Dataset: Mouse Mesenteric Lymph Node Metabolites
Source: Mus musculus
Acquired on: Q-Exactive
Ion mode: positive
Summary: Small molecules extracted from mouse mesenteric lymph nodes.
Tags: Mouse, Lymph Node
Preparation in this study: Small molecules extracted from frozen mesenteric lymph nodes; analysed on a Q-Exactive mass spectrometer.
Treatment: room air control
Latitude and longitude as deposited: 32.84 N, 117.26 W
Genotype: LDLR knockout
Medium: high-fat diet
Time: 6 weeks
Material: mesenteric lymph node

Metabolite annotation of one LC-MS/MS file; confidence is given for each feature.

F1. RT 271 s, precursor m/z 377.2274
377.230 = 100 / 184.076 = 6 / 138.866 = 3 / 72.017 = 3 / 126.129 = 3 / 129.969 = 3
Unassigned.

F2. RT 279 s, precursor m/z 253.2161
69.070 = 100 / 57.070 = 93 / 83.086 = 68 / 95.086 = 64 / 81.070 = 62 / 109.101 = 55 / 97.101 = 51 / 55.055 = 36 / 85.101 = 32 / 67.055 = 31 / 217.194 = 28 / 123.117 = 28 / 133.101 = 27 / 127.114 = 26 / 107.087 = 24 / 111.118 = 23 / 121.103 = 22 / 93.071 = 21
The ion is C16H29O2+. Likely class: Fatty Acyls.
Assigned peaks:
- 55.055 C4H7+
- 57.070 C4H9+
- 67.055 C5H7+
- 69.070 C5H9+
- 81.070 C6H9+
- 83.086 C6H11+
- 85.101 C6H13+
- 93.071 C7H9+
- 95.086 C7H11+
- 97.101 C7H13+
- 107.087 C8H11+
- 109.101 C8H13+
- 123.117 C9H15+
- 133.101 C10H13+
- 217.194 C16H25+

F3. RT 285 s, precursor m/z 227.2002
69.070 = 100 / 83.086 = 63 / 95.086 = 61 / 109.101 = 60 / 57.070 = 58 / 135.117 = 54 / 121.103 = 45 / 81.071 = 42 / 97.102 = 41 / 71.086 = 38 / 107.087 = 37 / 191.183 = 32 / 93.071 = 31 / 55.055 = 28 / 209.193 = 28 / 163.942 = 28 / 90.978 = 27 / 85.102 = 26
Ion C14H27O2+, likely [M+H]+ of C14H26O2; structure open.
Assigned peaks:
- 55.055 C4H7+
- 57.070 C4H9+
- 69.070 C5H9+
- 71.086 C5H11+
- 81.071 C6H9+
- 83.086 C6H11+
- 85.102 C6H13+
- 93.071 C7H9+
- 95.086 C7H11+
- 97.102 C7H13+
- 109.101 C8H13+

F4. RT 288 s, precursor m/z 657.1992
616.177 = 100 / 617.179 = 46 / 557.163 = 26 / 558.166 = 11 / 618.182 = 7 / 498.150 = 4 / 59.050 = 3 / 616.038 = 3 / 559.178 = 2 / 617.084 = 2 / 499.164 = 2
No annotation.

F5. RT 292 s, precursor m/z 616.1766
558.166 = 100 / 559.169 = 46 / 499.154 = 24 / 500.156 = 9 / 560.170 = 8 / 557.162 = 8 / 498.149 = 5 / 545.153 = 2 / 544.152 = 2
No confident match or formula.

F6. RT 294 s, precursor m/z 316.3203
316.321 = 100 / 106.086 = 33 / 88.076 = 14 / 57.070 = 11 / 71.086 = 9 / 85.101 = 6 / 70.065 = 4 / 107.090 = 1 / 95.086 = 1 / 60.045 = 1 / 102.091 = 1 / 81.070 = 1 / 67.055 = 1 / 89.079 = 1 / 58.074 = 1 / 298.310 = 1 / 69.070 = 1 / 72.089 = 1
The ion is C19H42NO2+.
Assigned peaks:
- 57.070 C4H9+
- 71.086 C5H11+
- 85.101 C6H13+
- 316.321 C19H42NO2+ precursor

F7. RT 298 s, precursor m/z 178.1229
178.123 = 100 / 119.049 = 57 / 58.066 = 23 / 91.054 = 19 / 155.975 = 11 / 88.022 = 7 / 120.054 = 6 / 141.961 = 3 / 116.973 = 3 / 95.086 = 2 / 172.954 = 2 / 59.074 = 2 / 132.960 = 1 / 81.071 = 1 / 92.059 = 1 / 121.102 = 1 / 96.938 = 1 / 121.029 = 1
The ion is C11H16NO+.
Assigned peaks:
- 58.066 C3H8N+
- 91.054 C7H7+
- 119.049 C8H7O+
- 178.123 C11H16NO+ precursor
Ranked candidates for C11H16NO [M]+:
- (3-formylphenyl)methyl-trimethylazanium, C[N+](C)(C)Cc1cccc(C=O)c1: 34%
- (2-formylphenyl)methyl-trimethylazanium, C[N+](C)(C)Cc1ccccc1C=O: 27%
- trimethyl(phenacyl)azanium, C[N+](C)(C)CC(=O)c1ccccc1: 16%
- (4-formylphenyl)methyl-trimethylazanium, C[N+](C)(C)Cc1ccc(C=O)cc1: 4%
- not listed: 19%

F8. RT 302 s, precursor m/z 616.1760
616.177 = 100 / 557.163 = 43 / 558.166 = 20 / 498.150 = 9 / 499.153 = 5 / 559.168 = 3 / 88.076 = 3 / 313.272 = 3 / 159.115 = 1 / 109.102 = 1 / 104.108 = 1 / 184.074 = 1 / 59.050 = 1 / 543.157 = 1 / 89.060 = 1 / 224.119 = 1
Not annotated.

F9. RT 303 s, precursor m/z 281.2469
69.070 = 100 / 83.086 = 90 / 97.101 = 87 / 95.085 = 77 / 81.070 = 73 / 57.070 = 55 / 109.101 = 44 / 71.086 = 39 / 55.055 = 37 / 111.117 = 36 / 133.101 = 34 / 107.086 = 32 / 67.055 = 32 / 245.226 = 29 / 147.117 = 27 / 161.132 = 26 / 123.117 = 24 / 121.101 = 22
The ion is C18H33O2+. Likely class: Fatty Acyls.
Assigned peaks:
- 55.055 C4H7+
- 57.070 C4H9+
- 67.055 C5H7+
- 69.070 C5H9+
- 71.086 C5H11+
- 81.070 C6H9+
- 83.086 C6H11+
- 95.085 C7H11+
- 97.101 C7H13+
- 107.086 C8H11+
- 109.101 C8H13+
- 111.117 C8H15+
- 121.101 C9H13+
- 123.117 C9H15+
- 133.101 C10H13+
- 147.117 C11H15+
- 245.226 C18H29+

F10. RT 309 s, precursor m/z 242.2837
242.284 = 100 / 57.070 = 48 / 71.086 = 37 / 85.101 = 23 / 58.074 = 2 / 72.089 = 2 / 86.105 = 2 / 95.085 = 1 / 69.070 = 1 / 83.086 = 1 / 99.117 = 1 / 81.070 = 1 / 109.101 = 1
The ion is C16H36N+. Likely class: Organonitrogen compounds.
Assigned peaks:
- 57.070 C4H9+
- 71.086 C5H11+
- 85.101 C6H13+
- 242.284 C16H36N+ precursor

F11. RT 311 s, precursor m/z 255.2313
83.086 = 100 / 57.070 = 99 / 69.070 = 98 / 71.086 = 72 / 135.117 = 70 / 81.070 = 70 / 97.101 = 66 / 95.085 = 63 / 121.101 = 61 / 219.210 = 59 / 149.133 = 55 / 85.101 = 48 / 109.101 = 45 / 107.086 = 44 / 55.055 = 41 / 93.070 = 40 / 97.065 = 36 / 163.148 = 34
The ion is C16H31O2+. Likely class: Fatty Acyls.
Assigned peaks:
- 55.055 C4H7+
- 57.070 C4H9+
- 69.070 C5H9+
- 71.086 C5H11+
- 81.070 C6H9+
- 83.086 C6H11+
- 85.101 C6H13+
- 93.070 C7H9+
- 95.085 C7H11+
- 97.065 C6H9O+
- 97.101 C7H13+
- 107.086 C8H11+
- 109.101 C8H13+
- 121.101 C9H13+
- 135.117 C10H15+
- 219.210 C16H27+

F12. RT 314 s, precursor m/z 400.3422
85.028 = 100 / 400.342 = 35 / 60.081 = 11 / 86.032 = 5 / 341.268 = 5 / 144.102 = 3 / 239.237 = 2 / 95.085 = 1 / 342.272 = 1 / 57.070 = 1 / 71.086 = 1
The ion is C23H46NO4+. Likely class: Fatty Acyls.
Assigned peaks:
- 60.081 C3H10N+
- 85.028 C4H5O2+
- 341.268 C20H37O4+
- 400.342 C23H46NO4+ precursor
